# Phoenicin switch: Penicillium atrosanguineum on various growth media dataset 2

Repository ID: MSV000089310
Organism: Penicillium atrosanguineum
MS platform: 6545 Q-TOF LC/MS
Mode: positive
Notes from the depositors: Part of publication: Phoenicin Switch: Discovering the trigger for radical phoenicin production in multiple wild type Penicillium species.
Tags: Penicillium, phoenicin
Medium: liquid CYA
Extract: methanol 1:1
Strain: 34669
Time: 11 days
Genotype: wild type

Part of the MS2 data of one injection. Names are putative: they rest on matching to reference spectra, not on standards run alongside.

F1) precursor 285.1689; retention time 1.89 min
• 41.037	29.42% = C3H5+
• 43.017	49.19% = C2H3O+
• 43.054	6.68% = C3H7+
• 55.054	50.73% = C4H7+
• 57.031	13.49%
• 67.054	100.00% = C5H7+
• 68.996	18.59% = C3HO2+
• 69.033	69.38% = C4H5O+
• 69.070	31.91% = C5H9+
• 70.907	6.72%
• 79.053	35.77% = C6H7+
• 81.069	36.62% = C6H9+
• 83.013	22.57% = C4H3O2+
• 83.048	38.57% = C5H7O+
• 85.028	22.96% = C4H5O2+
• 91.052	22.50% = C7H7+
• 97.065	4.75% = C6H9O+
• 109.063	22.60% = C7H9O+
• 109.101	48.66% = C8H13+
• 123.044	8.42% = C7H7O2+
• 125.023	22.58% = C6H5O3+
• 125.058	10.35% = C7H9O2+
• 139.038	18.27% = C7H7O3+
• 140.045	19.98%
• 153.054	29.17% = C8H9O3+
Interpretation: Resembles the [M+H]+ spectrum of a known compound (Cc1c(O)cc(CC(O)C(C)C(O)C(C)C)oc1=O, m/z 271.1540); the precursor differs by +CH2. So [M+H]+ of C15H24O5. Probably one more CH2 (methylated form or homolog); the site is not known. The scaffold is a hypothesis.

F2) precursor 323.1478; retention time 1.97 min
• 81.069	7.40% = C6H9+
• 95.085	7.37% = C7H11+
• 109.100	6.15% = C8H13+
• 175.038	10.77% = C10H7O3+
• 203.032	9.29%
• 259.131	4.29% = C16H19O3+
• 269.117	19.38% = C17H17O3+
• 287.127	100.00% = C17H19O4+
• 305.137	9.08% = C17H21O5+
Interpretation: C17H23O6+; most likely C17H22O6 as [M+H]+. No structure assigned.

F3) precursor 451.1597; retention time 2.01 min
• 147.056	18.41% = C8H7N2O+
• 157.074	100.00% = C10H9N2+
• 158.059	23.97% = C10H8NO+
• 171.051	9.92% = C5H7N4O3+
• 173.069	80.71% = C10H9N2O+
• 175.085	20.32% = C10H11N2O+
• 197.068	16.39%
• 199.086	30.18% = C12H11N2O+
• 201.064	13.22%
• 202.047	17.52%
• 233.091	43.58% = C12H13N2O3+
• 243.076	54.05% = C13H11N2O3+
• 259.109	15.21%
• 261.087	21.83%
• 285.086	16.47% = C15H13N2O4+
• 300.112	10.40% = C19H14N3O+
• 302.126	12.81% = C19H16N3O+
• 303.095	88.96% = C15H15N2O5+
• 311.126	26.42%
• 328.107	8.67% = C20H14N3O2+
• 329.139	32.42%
• 355.118	9.35%
• 373.131	9.43% = C21H17N4O3+
• 374.110	29.57% = C21H16N3O4+
• 389.158	22.11% = C22H21N4O3+
• 433.147	17.79% = C23H21N4O5+
• 434.132	11.88% = C23H20N3O6+
• 451.161	19.34% = C23H23N4O6+ precursor
Interpretation: Best ion formula, uncertain: C23H23N4O6+.

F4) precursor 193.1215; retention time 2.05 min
• 40.969	5.19%
• 67.053	9.15% = C5H7+
• 68.981	6.27%
• 69.070	7.31% = C5H9+
• 81.071	7.56% = C6H9+
• 84.959	24.39%
• 91.055	18.60% = C7H7+
• 93.069	10.13% = C7H9+
• 94.078	12.08%
• 100.957	4.01%
• 105.069	70.90% = C8H9+
• 107.083	12.37%
• 109.063	18.73% = C7H9O+
• 119.084	48.80% = C9H11+
• 121.101	6.03% = C9H13+
• 131.085	9.48% = C10H11+
• 133.100	100.00% = C10H13+
• 134.109	4.01%
• 145.065	6.54% = C10H9O+
• 147.115	28.37% = C11H15+
• 172.933	4.63%
Interpretation: Ion formula C12H17O2+; adduct and structure open.

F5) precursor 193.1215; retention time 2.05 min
• 40.968	26.90%
• 41.037	39.89% = C3H5+
• 43.016	24.83% = C2H3O+
• 45.032	15.10% = C2H5O+
• 51.022	19.49% = C4H3+
• 55.054	72.61% = C4H7+
• 65.038	54.05% = C5H5+
• 77.038	73.34% = C6H5+
• 79.053	100.00% = C6H7+
• 91.054	61.43% = C7H7+
• 92.056	17.00%
• 93.068	10.36% = C7H9+
• 103.054	42.75% = C8H7+
• 105.068	26.20% = C8H9+
• 116.065	12.26%
• 117.069	24.27% = C9H9+
• 118.077	34.01%
• 119.085	20.78% = C9H11+
• 128.062	22.30%
Interpretation: Ion formula C12H17O2+; adduct and structure open.

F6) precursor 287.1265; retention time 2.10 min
• 55.054	16.06% = C4H7+
• 67.054	15.03% = C5H7+
• 69.069	8.01% = C5H9+
• 81.069	9.09% = C6H9+
• 83.082	6.54%
• 91.052	8.44% = C7H7+
• 93.069	11.11% = C7H9+
• 95.084	7.81% = C7H11+
• 109.103	6.80% = C8H13+
• 133.063	8.07% = C9H9O+
• 135.080	10.09% = C9H11O+
• 163.038	9.14% = C9H7O3+
• 173.023	13.66%
• 175.038	100.00% = C10H7O3+
• 176.042	6.67%
• 177.055	5.91% = C10H9O3+
• 187.039	29.32% = C11H7O3+
• 189.018	5.63%
• 189.053	17.24% = C11H9O3+
• 191.035	6.72% = C10H7O4+
• 201.054	8.30% = C12H9O3+
• 203.032	27.88% = C11H7O4+
• 203.071	8.81% = C12H11O3+
• 217.049	9.67% = C12H9O4+
• 227.070	7.72% = C14H11O3+
• 259.128	7.46%
• 269.116	9.99% = C17H17O3+
• 287.129	23.62% = C17H19O4+ precursor
Interpretation: Ion formula C17H19O4+; adduct and structure open.

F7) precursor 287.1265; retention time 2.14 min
• 55.054	3.08% = C4H7+
• 79.056	2.80% = C6H7+
• 81.070	1.46% = C6H9+
• 93.068	2.53% = C7H9+
• 95.085	2.39% = C7H11+
• 97.065	1.40% = C6H9O+
• 107.048	4.95% = C7H7O+
• 109.099	7.01% = C8H13+
• 135.045	1.91% = C8H7O2+
• 147.079	2.82% = C10H11O+
• 173.132	2.62% = C13H17+
• 175.038	26.64% = C10H7O3+
• 176.050	2.92%
• 177.014	2.09%
• 189.053	6.38% = C11H9O3+
• 203.032	8.64% = C11H7O4+
• 215.069	3.17% = C13H11O3+
• 217.051	2.62% = C12H9O4+
• 219.139	1.60%
• 227.068	2.20% = C14H11O3+
• 231.064	4.03% = C13H11O4+
• 237.032	3.68%
• 240.080	1.90%
• 243.029	4.15%
• 259.131	3.65% = C16H19O3+
• 269.116	14.75% = C17H17O3+
• 287.126	100.00% = C17H19O4+ precursor
Interpretation: Best ion formula, uncertain: C17H19O4+.

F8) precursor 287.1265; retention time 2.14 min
• 55.054	38.26% = C4H7+
• 67.054	25.20% = C5H7+
• 81.069	35.38% = C6H9+
• 102.089	20.90%
• 107.047	24.73% = C7H7O+
• 109.100	21.35% = C8H13+
• 119.086	18.53% = C9H11+
• 130.976	18.46%
• 133.063	34.89% = C9H9O+
• 133.099	19.90% = C10H13+
• 148.054	22.13%
• 163.034	19.23%
• 169.914	31.42%
• 173.022	45.95%
• 175.038	97.51% = C10H7O3+
• 189.053	79.59% = C11H9O3+
• 191.035	62.55% = C10H7O4+
• 199.038	33.79% = C12H7O3+
• 201.053	34.55% = C12H9O3+
• 203.031	36.45% = C11H7O4+
• 203.070	34.72% = C12H11O3+
• 205.045	24.65%
• 217.051	29.22% = C12H9O4+
• 219.129	24.56%
• 227.071	19.38% = C14H11O3+
• 231.064	37.16% = C13H11O4+
• 269.117	57.86% = C17H17O3+
• 287.129	100.00% = C17H19O4+ precursor
Interpretation: Ion formula C17H19O4+; adduct and structure open.

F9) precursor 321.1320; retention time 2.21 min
• 285.112	7.89% = C17H17O4+
• 303.122	100.00% = C17H19O5+
• 321.132	94.29% = C17H21O6+ precursor
Interpretation: C17H21O6+; most likely C17H20O6 as [M+H]+. No structure assigned.
Candidates for C17H20O6 [M+H]+, with the chance of each: CC(CO)C1CCC2=Cc3c(cc(CC(=O)O)oc3=O)OC2C1: 0.21; mycophenolic acid, COc1c(C)c2c(c(O)c1CC=C(C)CCC(=O)O)C(=O)OC2: 0.20; CC(=CCc1c(O)c2c(c(C)c1CO)COC2=O)CCC(=O)O: 0.07; not listed: 0.52

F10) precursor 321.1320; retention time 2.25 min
• 285.112	11.39% = C17H17O4+
• 303.122	100.00% = C17H19O5+
• 321.132	84.03% = C17H21O6+ precursor
Interpretation: C17H21O6+; most likely C17H20O6 as [M+H]+. No structure assigned.
Candidates for C17H20O6 [M+H]+, with the chance of each: CC(CO)C1CCC2=Cc3c(cc(CC(=O)O)oc3=O)OC2C1: 0.21; mycophenolic acid, COc1c(C)c2c(c(O)c1CC=C(C)CCC(=O)O)C(=O)OC2: 0.20; CC(=CCc1c(O)c2c(c(C)c1CO)COC2=O)CCC(=O)O: 0.07; not listed: 0.52

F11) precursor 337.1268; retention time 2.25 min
• 255.099	2.15% = C16H15O3+
• 273.108	2.44%
• 283.096	2.76% = C17H15O4+
• 293.139	2.46% = C16H21O5+
• 301.105	24.44% = C17H17O5+
• 319.118	39.58% = C17H19O6+
• 337.127	100.00% = C17H21O7+ precursor
Interpretation: C17H21O7+; most likely C17H20O7 as [M+H]+. No structure assigned.

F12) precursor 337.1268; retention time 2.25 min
• 123.080	4.60% = C8H11O+
• 149.057	4.56%
• 175.038	9.90% = C10H7O3+
• 189.019	12.48%
• 189.053	8.84% = C11H9O3+
• 201.022	4.21%
• 203.032	6.56% = C11H7O4+
• 217.051	5.32% = C12H9O4+
• 219.936	5.51%
• 244.075	5.13%
• 245.046	4.34%
• 255.099	24.67% = C16H15O3+
• 273.111	21.39% = C16H17O4+
• 283.095	26.64% = C17H15O4+
• 301.105	100.00% = C17H17O5+
• 319.117	26.46% = C17H19O6+
Interpretation: C17H21O7+; most likely C17H20O7 as [M+H]+. No structure assigned.

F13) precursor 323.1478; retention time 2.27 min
• 193.048	3.99% = C10H9O4+
• 259.132	2.23% = C16H19O3+
• 269.117	5.91% = C17H17O3+
• 287.127	42.38% = C17H19O4+
• 305.137	42.68% = C17H21O5+
• 323.148	100.00% = C17H23O6+ precursor
Interpretation: C17H23O6+; most likely C17H22O6 as [M+H]+. No structure assigned.

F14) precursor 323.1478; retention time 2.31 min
• 95.086	1.92% = C7H11+
• 175.038	2.60% = C10H7O3+
• 193.049	3.53% = C10H9O4+
• 259.133	3.87% = C16H19O3+
• 269.115	8.08% = C17H17O3+
• 277.141	2.88% = C16H21O4+
• 287.126	42.46% = C17H19O4+
• 305.137	46.09% = C17H21O5+
• 323.148	100.00% = C17H23O6+ precursor
Interpretation: C17H23O6+; most likely C17H22O6 as [M+H]+. No structure assigned.

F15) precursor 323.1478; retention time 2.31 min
• 175.038	14.95% = C10H7O3+
• 189.054	5.53% = C11H9O3+
• 193.047	4.06% = C10H9O4+
• 259.133	4.18% = C16H19O3+
• 269.115	15.15% = C17H17O3+
• 287.127	100.00% = C17H19O4+
• 305.137	9.88% = C17H21O5+
Interpretation: C17H23O6+; most likely C17H22O6 as [M+H]+. No structure assigned.

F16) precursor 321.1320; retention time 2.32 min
• 285.111	20.72% = C17H17O4+
• 303.122	100.00% = C17H19O5+
• 321.132	79.49% = C17H21O6+ precursor
Interpretation: C17H21O6+; most likely C17H20O6 as [M+H]+. No structure assigned.
Candidates for C17H20O6 [M+H]+, with the chance of each: CC(CO)C1CCC2=Cc3c(cc(CC(=O)O)oc3=O)OC2C1: 0.21; mycophenolic acid, COc1c(C)c2c(c(O)c1CC=C(C)CCC(=O)O)C(=O)OC2: 0.20; CC(=CCc1c(O)c2c(c(C)c1CO)COC2=O)CCC(=O)O: 0.07; not listed: 0.52

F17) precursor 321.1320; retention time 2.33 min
• 81.069	4.27% = C6H9+
• 83.082	7.58%
• 84.081	6.38%
• 95.085	5.23% = C7H11+
• 97.063	6.25% = C6H9O+
• 145.063	6.54% = C10H9O+
• 163.077	5.51% = C10H11O2+
• 175.038	11.45% = C10H7O3+
• 189.054	7.15% = C11H9O3+
• 213.054	13.51%
• 215.245	4.32%
• 229.085	9.50% = C14H13O3+
• 232.984	5.13%
• 239.105	11.71% = C16H15O2+
• 243.064	7.92% = C14H11O4+
• 247.097	4.40% = C14H15O4+
• 257.117	7.50% = C16H17O3+
• 259.094	14.62% = C15H15O4+
• 267.101	6.45% = C17H15O3+
• 275.125	15.27% = C16H19O4+
• 285.111	31.64% = C17H17O4+
• 303.122	100.00% = C17H19O5+
Interpretation: C17H21O6+; most likely C17H20O6 as [M+H]+. No structure assigned.
Candidates for C17H20O6 [M+H]+, with the chance of each: mycophenolic acid, COc1c(C)c2c(c(O)c1CC=C(C)CCC(=O)O)C(=O)OC2: 0.27; CC(=CCc1c(O)c2c(c(C)c1CO)COC2=O)CCC(=O)O: 0.04; not listed: 0.69

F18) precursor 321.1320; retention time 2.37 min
• 43.054	4.89% = C3H7+
• 57.033	6.29% = C3H5O+
• 95.085	6.78% = C7H11+
• 111.079	4.36% = C7H11O+
• 113.095	10.17% = C7H13O+
• 129.090	4.16% = C7H13O2+
• 175.038	30.27% = C10H7O3+
• 189.053	11.58% = C11H9O3+
• 199.037	7.14%
• 207.065	7.87% = C11H11O4+
• 213.051	5.28%
• 215.069	21.00% = C13H11O3+
• 217.049	16.06% = C12H9O4+
• 257.117	8.09% = C16H17O3+
• 267.099	7.19% = C17H15O3+
• 275.127	23.08% = C16H19O4+
• 285.111	30.30% = C17H17O4+
• 303.121	100.00% = C17H19O5+
Interpretation: C17H21O6+; most likely C17H20O6 as [M+H]+. No structure assigned.

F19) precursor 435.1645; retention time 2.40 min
• 147.055	4.66% = C8H7N2O+ (*n1cnc2ccccc2c1=O)
• 186.221	9.58%
• 243.112	4.60% = C14H15N2O2+
• 271.107	100.00% = C15H15N2O3+
• 332.102	6.17% = C19H14N3O3+
• 417.155	61.33% = C23H21N4O4+
• 435.166	10.60% = C23H23N4O5+ precursor
Interpretation: C23H22N4O5, seen as [M+H]+. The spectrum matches Tryptoquivaline Q, CC1(C)NC2N(C1=O)c1ccccc1C2(O)CC(C(=O)O)n1cnc2ccccc2c1=O (MSI level 2).

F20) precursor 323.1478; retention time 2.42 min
• 95.085	4.90% = C7H11+
• 175.038	2.60% = C10H7O3+
• 193.047	5.72% = C10H9O4+
• 207.064	5.19% = C11H11O4+
• 227.066	2.76%
• 269.117	9.50% = C17H17O3+
• 287.127	54.64% = C17H19O4+
• 305.137	46.36% = C17H21O5+
• 323.148	100.00% = C17H23O6+ precursor
Interpretation: Best ion formula, uncertain: C17H23O6+.

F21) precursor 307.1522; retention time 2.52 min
• 175.038	11.15% = C10H7O3+
• 187.038	4.11%
• 271.132	10.06% = C17H19O3+
• 289.143	100.00% = C17H21O4+
Interpretation: C17H23O5+; most likely C17H22O5 as [M+H]+. No structure assigned.

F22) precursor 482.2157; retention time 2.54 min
• 91.053	16.09% = C7H7+
• 93.069	20.07% = C7H9+
• 105.069	11.12% = C8H9+
• 107.048	14.71% = C7H7O+
• 119.049	23.21% = C8H7O+
• 119.086	11.71% = C9H11+
• 133.063	11.08% = C9H9O+
• 136.074	33.35% = C8H10NO+
• 143.084	10.80% = C11H11+
• 145.100	12.51% = C11H13+
• 147.081	15.69% = C10H11O+
• 156.092	27.34%
• 157.065	10.79% = C11H9O+
• 157.100	40.36% = C12H13+
• 159.116	21.17% = C12H15+
• 162.055	32.62% = C9H8NO2+
• 171.116	85.40% = C13H15+
• 181.101	13.01% = C14H13+
• 183.117	12.72% = C14H15+
• 184.087	20.19%
• 185.095	33.23% = C13H13O+
• 186.101	12.41%
• 199.111	100.00% = C14H15O+
• 209.094	13.81% = C15H13O+
• 209.133	14.34% = C16H17+
• 210.104	10.75%
• 227.106	46.14% = C15H15O2+
• 237.127	37.26% = C17H17O+
Interpretation: Ion formula C27H32NO7+; adduct and structure open.
